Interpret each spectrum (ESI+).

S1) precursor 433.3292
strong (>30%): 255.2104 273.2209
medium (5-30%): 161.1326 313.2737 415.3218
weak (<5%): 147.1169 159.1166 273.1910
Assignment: The ion is C27H45O4+. It comes off at 416 s.
Peak formulas, by exact mass: 161.1326 C12H17+; 255.2104 C19H27+; 273.2209 C19H29O+; 313.2737 C19H37O3+; 415.3218 C27H43O3+ loss of H2O

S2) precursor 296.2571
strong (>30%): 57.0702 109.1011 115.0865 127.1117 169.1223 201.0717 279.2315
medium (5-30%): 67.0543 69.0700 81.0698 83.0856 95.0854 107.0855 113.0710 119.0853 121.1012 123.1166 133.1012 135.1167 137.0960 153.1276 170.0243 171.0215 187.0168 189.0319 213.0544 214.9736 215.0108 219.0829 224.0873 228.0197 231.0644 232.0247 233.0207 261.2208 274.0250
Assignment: The ion is C18H34NO2+. It comes off at 417 s.
Peak formulas, by exact mass: 57.0702 C4H9+; 67.0543 C5H7+; 69.0700 C5H9+; 81.0698 C6H9+; 83.0856 C6H11+; 95.0854 C7H11+; 107.0855 C8H11+; 109.1011 C8H13+; 119.0853 C9H11+; 121.1012 C9H13+; 123.1166 C9H15+; 127.1117 C8H15O+; 133.1012 C10H13+; 135.1167 C10H15+; 137.0960 C9H13O+; 153.1276 C10H17O+; 169.1223 C10H17O2+; 261.2208 C18H29O+ loss of H2O + NH3; 279.2315 C18H31O2+ loss of NH3

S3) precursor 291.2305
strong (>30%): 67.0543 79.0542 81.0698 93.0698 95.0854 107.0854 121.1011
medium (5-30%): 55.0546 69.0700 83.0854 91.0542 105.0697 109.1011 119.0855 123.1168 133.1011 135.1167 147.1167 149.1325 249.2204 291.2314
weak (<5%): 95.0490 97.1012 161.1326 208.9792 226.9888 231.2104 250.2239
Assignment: The ion is C19H31O2+. It comes off at 419 s.
Peak formulas, by exact mass: 55.0546 C4H7+; 67.0543 C5H7+; 69.0700 C5H9+; 79.0542 C6H7+; 81.0698 C6H9+; 83.0854 C6H11+; 91.0542 C7H7+; 93.0698 C7H9+; 95.0854 C7H11+; 105.0697 C8H9+; 107.0854 C8H11+; 109.1011 C8H13+; 119.0855 C9H11+; 121.1011 C9H13+; 123.1168 C9H15+; 133.1011 C10H13+; 135.1167 C10H15+; 147.1167 C11H15+; 149.1325 C11H17+; 249.2204 C17H29O+ loss of C2H2O; 291.2314 C19H31O2+ precursor

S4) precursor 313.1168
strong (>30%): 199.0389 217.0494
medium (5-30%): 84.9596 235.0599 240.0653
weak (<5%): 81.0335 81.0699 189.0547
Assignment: Formula only (level 4): C17H16N2O4, [M+H]+. It comes off at 422 s.
Peak formulas, by exact mass: 199.0389 C12H7O3+; 217.0494 C12H9O4+ loss of C5H8N2; 240.0653 C14H10NO3+ loss of C3H7NO

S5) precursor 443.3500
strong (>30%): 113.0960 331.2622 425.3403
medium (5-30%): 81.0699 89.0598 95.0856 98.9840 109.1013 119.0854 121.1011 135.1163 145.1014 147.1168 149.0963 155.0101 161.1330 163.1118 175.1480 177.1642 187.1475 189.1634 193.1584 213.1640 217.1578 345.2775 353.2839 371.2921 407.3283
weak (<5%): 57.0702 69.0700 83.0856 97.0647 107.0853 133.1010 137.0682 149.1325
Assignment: The ion is C29H47O3+. It comes off at 422 s.
Peak formulas, by exact mass: 57.0702 C4H9+; 69.0700 C5H9+; 81.0699 C6H9+; 83.0856 C6H11+; 95.0856 C7H11+; 97.0647 C6H9O+; 107.0853 C8H11+; 109.1013 C8H13+; 113.0960 C7H13O+; 119.0854 C9H11+; 121.1011 C9H13+; 133.1010 C10H13+; 135.1163 C10H15+; 145.1014 C11H13+; 147.1168 C11H15+; 149.0963 C10H13O+; 149.1325 C11H17+; 161.1330 C12H17+; 163.1118 C11H15O+; 175.1480 C13H19+; 177.1642 C13H21+; 187.1475 C14H19+; 189.1634 C14H21+; 193.1584 C13H21O+; 213.1640 C16H21+; 217.1578 C15H21O+; 331.2622 C22H35O2+; 345.2775 C23H37O2+ loss of C6H10O; 353.2839 C25H37O+ loss of C4H10O2; 425.3403 C29H45O2+ loss of H2O

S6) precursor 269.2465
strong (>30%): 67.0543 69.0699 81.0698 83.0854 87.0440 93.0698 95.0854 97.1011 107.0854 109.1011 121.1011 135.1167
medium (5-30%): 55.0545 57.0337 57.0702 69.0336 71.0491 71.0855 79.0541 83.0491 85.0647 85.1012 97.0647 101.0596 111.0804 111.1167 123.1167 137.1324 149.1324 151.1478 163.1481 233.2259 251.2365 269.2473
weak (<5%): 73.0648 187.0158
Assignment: The ion is C17H33O2+. It comes off at 423 s.
Peak formulas, by exact mass: 55.0545 C4H7+; 57.0337 C3H5O+; 57.0702 C4H9+; 67.0543 C5H7+; 69.0336 C4H5O+; 69.0699 C5H9+; 71.0491 C4H7O+; 71.0855 C5H11+; 73.0648 C4H9O+; 79.0541 C6H7+; 81.0698 C6H9+; 83.0491 C5H7O+; 83.0854 C6H11+; 85.0647 C5H9O+; 85.1012 C6H13+; 87.0440 C4H7O2+; 93.0698 C7H9+; 95.0854 C7H11+; 97.0647 C6H9O+; 97.1011 C7H13+; 101.0596 C5H9O2+; 107.0854 C8H11+; 109.1011 C8H13+; 111.0804 C7H11O+; 111.1167 C8H15+; 121.1011 C9H13+; 123.1167 C9H15+; 135.1167 C10H15+; 137.1324 C10H17+; 151.1478 C11H19+; 233.2259 C17H29+ loss of 2 H2O; 251.2365 C17H31O+ loss of H2O; 269.2473 C17H33O2+ precursor

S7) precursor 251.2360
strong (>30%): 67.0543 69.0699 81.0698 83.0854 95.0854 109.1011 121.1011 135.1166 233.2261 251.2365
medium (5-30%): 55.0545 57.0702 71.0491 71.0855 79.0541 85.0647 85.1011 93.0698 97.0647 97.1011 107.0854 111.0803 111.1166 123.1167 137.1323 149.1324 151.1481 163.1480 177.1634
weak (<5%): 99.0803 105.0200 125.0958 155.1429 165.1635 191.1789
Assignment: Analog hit: FA 18:1 | [M+H-H2O]+ | delta -14.0157 | -CH2. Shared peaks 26, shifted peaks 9. Ion formula C17H31O+. It comes off at 424 s.
Peak formulas, by exact mass: 55.0545 C4H7+; 57.0702 C4H9+; 67.0543 C5H7+; 69.0699 C5H9+; 71.0491 C4H7O+; 71.0855 C5H11+; 79.0541 C6H7+; 81.0698 C6H9+; 83.0854 C6H11+; 85.0647 C5H9O+; 85.1011 C6H13+; 93.0698 C7H9+; 95.0854 C7H11+; 97.0647 C6H9O+; 97.1011 C7H13+; 99.0803 C6H11O+; 107.0854 C8H11+; 109.1011 C8H13+; 111.0803 C7H11O+; 111.1166 C8H15+; 121.1011 C9H13+; 123.1167 C9H15+; 125.0958 C8H13O+; 135.1166 C10H15+; 137.1323 C10H17+; 149.1324 C11H17+; 151.1481 C11H19+; 155.1429 C10H19O+ loss of C7H12; 163.1480 C12H19+ loss of C5H12O; 165.1635 C12H21+ loss of C5H10O; 177.1634 C13H21+ loss of C4H10O; 191.1789 C14H23+ loss of C3H8O; 233.2261 C17H29+ loss of H2O; 251.2365 C17H31O+ precursor

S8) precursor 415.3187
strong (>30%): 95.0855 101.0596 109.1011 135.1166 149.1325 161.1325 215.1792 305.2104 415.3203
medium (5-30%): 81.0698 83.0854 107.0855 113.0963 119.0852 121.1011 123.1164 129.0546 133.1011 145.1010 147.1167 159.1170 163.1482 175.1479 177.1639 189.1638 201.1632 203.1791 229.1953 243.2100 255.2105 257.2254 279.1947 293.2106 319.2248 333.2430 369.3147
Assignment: The ion is C27H43O3+. Class: Steroids and steroid derivatives. It comes off at 425 s.
Peak formulas, by exact mass: 81.0698 C6H9+; 83.0854 C6H11+; 95.0855 C7H11+; 101.0596 C5H9O2+; 107.0855 C8H11+; 109.1011 C8H13+; 113.0963 C7H13O+; 119.0852 C9H11+; 121.1011 C9H13+; 123.1164 C9H15+; 129.0546 C6H9O3+; 133.1011 C10H13+; 135.1166 C10H15+; 145.1010 C11H13+; 147.1167 C11H15+; 149.1325 C11H17+; 159.1170 C12H15+; 161.1325 C12H17+; 163.1482 C12H19+; 175.1479 C13H19+; 177.1639 C13H21+; 189.1638 C14H21+; 201.1632 C15H21+; 203.1791 C15H23+; 215.1792 C16H23+; 229.1953 C17H25+; 243.2100 C18H27+; 255.2105 C19H27+; 257.2254 C19H29+; 279.1947 C17H27O3+; 293.2106 C18H29O3+; 305.2104 C19H29O3+; 333.2430 C21H33O3+ loss of C6H10; 369.3147 C26H41O+ loss of CH2O2; 415.3203 C27H43O3+ precursor

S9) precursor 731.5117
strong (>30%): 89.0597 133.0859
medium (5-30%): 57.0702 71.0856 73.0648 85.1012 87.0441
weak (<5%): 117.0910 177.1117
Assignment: The ion is C36H75O14+. Class: Organooxygen compounds. It comes off at 430 s.
Peak formulas, by exact mass: 57.0702 C4H9+; 71.0856 C5H11+; 73.0648 C4H9O+; 85.1012 C6H13+; 87.0441 C4H7O2+; 89.0597 C4H9O2+; 133.0859 C6H13O3+; 177.1117 C8H17O4+

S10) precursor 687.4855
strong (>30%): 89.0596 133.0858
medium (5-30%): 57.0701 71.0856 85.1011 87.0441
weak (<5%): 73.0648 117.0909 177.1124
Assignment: The ion is C34H71O13+. Class: Organooxygen compounds. It comes off at 431 s.
Peak formulas, by exact mass: 57.0701 C4H9+; 71.0856 C5H11+; 73.0648 C4H9O+; 85.1011 C6H13+; 87.0441 C4H7O2+; 89.0596 C4H9O2+; 117.0909 C6H13O2+; 133.0858 C6H13O3+; 177.1124 C8H17O4+

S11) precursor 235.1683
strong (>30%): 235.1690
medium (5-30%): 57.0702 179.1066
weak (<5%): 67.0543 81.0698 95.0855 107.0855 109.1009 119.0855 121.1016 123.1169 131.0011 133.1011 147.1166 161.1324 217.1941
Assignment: The ion is C15H23O2+. It comes off at 431 s.
Peak formulas, by exact mass: 57.0702 C4H9+; 81.0698 C6H9+; 95.0855 C7H11+; 107.0855 C8H11+; 109.1009 C8H13+; 119.0855 C9H11+; 121.1016 C9H13+; 133.1011 C10H13+; 147.1166 C11H15+ loss of C4H8O2; 161.1324 C12H17+ loss of C3H6O2; 179.1066 C11H15O2+ loss of C4H8; 235.1690 C15H23O2+ precursor

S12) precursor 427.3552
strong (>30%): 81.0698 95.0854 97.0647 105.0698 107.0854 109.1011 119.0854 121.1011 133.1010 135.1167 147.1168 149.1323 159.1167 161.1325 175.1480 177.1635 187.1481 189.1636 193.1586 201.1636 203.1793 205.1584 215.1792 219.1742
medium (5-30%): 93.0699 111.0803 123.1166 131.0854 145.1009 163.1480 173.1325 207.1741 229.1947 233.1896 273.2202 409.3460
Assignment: The ion is C29H47O2+. Class: Prenol lipids. It comes off at 431 s.
Peak formulas, by exact mass: 81.0698 C6H9+; 93.0699 C7H9+; 95.0854 C7H11+; 97.0647 C6H9O+; 105.0698 C8H9+; 107.0854 C8H11+; 109.1011 C8H13+; 111.0803 C7H11O+; 119.0854 C9H11+; 121.1011 C9H13+; 123.1166 C9H15+; 131.0854 C10H11+; 133.1010 C10H13+; 135.1167 C10H15+; 145.1009 C11H13+; 147.1168 C11H15+; 149.1323 C11H17+; 159.1167 C12H15+; 161.1325 C12H17+; 163.1480 C12H19+; 173.1325 C13H17+; 175.1480 C13H19+; 177.1635 C13H21+; 187.1481 C14H19+; 189.1636 C14H21+; 193.1586 C13H21O+; 201.1636 C15H21+; 203.1793 C15H23+; 205.1584 C14H21O+; 207.1741 C14H23O+; 215.1792 C16H23+; 219.1742 C15H23O+; 229.1947 C17H25+; 233.1896 C16H25O+; 273.2202 C19H29O+; 409.3460 C29H45O+ loss of H2O

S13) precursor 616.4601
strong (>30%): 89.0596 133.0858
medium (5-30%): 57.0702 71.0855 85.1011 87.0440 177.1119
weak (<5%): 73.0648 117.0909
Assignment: Likely formula C30H62O11 ([M+NH4]+, ion C30H66NO11+). It comes off at 432 s.
Peak formulas, by exact mass: 57.0702 C4H9+; 71.0855 C5H11+; 85.1011 C6H13+; 87.0440 C4H7O2+; 89.0596 C4H9O2+; 133.0858 C6H13O3+; 177.1119 C8H17O4+
Possible structures for C30H62O11 [M+NH4]+ (probability): CCCCCCCCCCOCCOCCOCCOCCOCCOCCOCCOCCOCCOCCO, p=46%; none of these, p=54%

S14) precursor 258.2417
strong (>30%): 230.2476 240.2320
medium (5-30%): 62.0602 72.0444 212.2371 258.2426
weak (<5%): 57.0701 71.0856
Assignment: Likely formula C15H31NO2 ([M+H]+, ion C15H32NO2+). It comes off at 435 s.
Peak formulas, by exact mass: 57.0701 C4H9+; 62.0602 C2H8NO+; 72.0444 C3H6NO+; 212.2371 C14H30N+ loss of CH2O2; 230.2476 C14H32NO+ loss of CO; 240.2320 C15H30NO+ loss of H2O; 258.2426 C15H32NO2+ precursor
Possible structures for C15H31NO2 [M+H]+ (probability): CCCCCCCCCCCCN(C=O)CCO (in silico), p=20%; none of these, p=80%

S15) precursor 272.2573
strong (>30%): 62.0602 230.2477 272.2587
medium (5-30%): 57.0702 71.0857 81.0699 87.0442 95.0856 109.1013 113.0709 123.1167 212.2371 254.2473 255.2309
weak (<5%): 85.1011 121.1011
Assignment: [M+H]+ of NAE 14:0, C16H33NO2 (rule-based lipid annotation). It comes off at 439 s.
Peak formulas, by exact mass: 57.0702 C4H9+; 62.0602 C2H8NO+; 71.0857 C5H11+; 81.0699 C6H9+; 85.1011 C6H13+; 87.0442 C4H7O2+; 95.0856 C7H11+; 109.1013 C8H13+; 121.1011 C9H13+; 123.1167 C9H15+; 212.2371 C14H30N+ loss of C2H4O2; 230.2477 C14H32NO+ loss of C2H2O; 254.2473 C16H32NO+ loss of H2O; 255.2309 C16H31O2+ loss of NH3; 272.2587 C16H34NO2+ precursor

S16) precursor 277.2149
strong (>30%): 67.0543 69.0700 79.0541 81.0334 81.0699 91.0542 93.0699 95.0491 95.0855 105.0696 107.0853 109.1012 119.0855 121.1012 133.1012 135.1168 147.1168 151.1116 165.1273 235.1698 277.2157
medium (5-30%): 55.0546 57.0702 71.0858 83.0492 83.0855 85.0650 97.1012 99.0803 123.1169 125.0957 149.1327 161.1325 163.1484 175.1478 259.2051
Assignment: The ion is C18H29O2+. It comes off at 439 s.
Peak formulas, by exact mass: 55.0546 C4H7+; 57.0702 C4H9+; 67.0543 C5H7+; 69.0700 C5H9+; 71.0858 C5H11+; 79.0541 C6H7+; 81.0334 C5H5O+; 81.0699 C6H9+; 83.0492 C5H7O+; 83.0855 C6H11+; 85.0650 C5H9O+; 91.0542 C7H7+; 93.0699 C7H9+; 95.0491 C6H7O+; 95.0855 C7H11+; 97.1012 C7H13+; 99.0803 C6H11O+; 105.0696 C8H9+; 107.0853 C8H11+; 109.1012 C8H13+; 119.0855 C9H11+; 121.1012 C9H13+; 123.1169 C9H15+; 125.0957 C8H13O+; 133.1012 C10H13+; 135.1168 C10H15+; 147.1168 C11H15+; 149.1327 C11H17+; 151.1116 C10H15O+; 161.1325 C12H17+; 163.1484 C12H19+; 165.1273 C11H17O+; 175.1478 C13H19+; 235.1698 C15H23O2+ loss of C3H6; 259.2051 C18H27O+ loss of H2O; 277.2157 C18H29O2+ precursor

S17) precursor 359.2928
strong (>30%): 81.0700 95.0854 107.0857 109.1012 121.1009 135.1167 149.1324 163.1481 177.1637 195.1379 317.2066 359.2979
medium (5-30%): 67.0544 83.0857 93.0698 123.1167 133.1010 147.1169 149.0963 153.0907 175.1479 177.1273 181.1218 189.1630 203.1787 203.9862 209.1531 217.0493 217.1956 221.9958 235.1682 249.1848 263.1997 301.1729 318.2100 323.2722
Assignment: C24H40O3, seen as [M+H-H2O]+. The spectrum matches Lithocholic acid, CC(CCC(=O)O)C1CCC2C3CCC4CC(O)CCC4(C)C3CCC12C (MSI level 2). It comes off at 439 s.
Peak formulas, by exact mass: 67.0544 C5H7+; 81.0700 C6H9+; 83.0857 C6H11+; 93.0698 C7H9+; 95.0854 C7H11+; 107.0857 C8H11+; 109.1012 C8H13+; 121.1009 C9H13+; 123.1167 C9H15+; 133.1010 C10H13+; 135.1167 C10H15+; 147.1169 C11H15+; 149.0963 C10H13O+; 149.1324 C11H17+; 153.0907 C9H13O2+; 163.1481 C12H19+; 175.1479 C13H19+; 177.1273 C12H17O+; 177.1637 C13H21+; 181.1218 C11H17O2+; 189.1630 C14H21+; 195.1379 C12H19O2+; 203.1787 C15H23+; 209.1531 C13H21O2+; 217.1956 C16H25+; 235.1682 C15H23O2+; 249.1848 C16H25O2+; 263.1997 C17H27O2+ loss of C7H12; 323.2722 C24H35+ loss of 2 H2O; 359.2979 C24H39O2+ precursor

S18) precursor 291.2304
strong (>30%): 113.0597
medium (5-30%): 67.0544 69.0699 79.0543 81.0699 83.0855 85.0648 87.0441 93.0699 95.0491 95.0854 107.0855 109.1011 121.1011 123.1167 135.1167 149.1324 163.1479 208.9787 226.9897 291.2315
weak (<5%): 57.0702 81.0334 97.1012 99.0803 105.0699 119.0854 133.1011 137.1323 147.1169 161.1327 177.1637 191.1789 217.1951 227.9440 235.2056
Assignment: The ion is C19H31O2+. It comes off at 440 s.
Peak formulas, by exact mass: 67.0544 C5H7+; 69.0699 C5H9+; 79.0543 C6H7+; 81.0334 C5H5O+; 81.0699 C6H9+; 83.0855 C6H11+; 85.0648 C5H9O+; 87.0441 C4H7O2+; 93.0699 C7H9+; 95.0491 C6H7O+; 95.0854 C7H11+; 99.0803 C6H11O+; 107.0855 C8H11+; 109.1011 C8H13+; 113.0597 C6H9O2+; 119.0854 C9H11+; 121.1011 C9H13+; 123.1167 C9H15+; 133.1011 C10H13+; 135.1167 C10H15+; 137.1323 C10H17+; 147.1169 C11H15+; 149.1324 C11H17+; 163.1479 C12H19+; 177.1637 C13H21+; 217.1951 C16H25+ loss of C3H6O2; 291.2315 C19H31O2+ precursor

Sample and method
Species: Gorilla gorilla
Mass spectrometer: Q Exactive
Material: feces
Extract: 50% methanol
Method: LC-MS/MS, Q Exactive, DDA
Data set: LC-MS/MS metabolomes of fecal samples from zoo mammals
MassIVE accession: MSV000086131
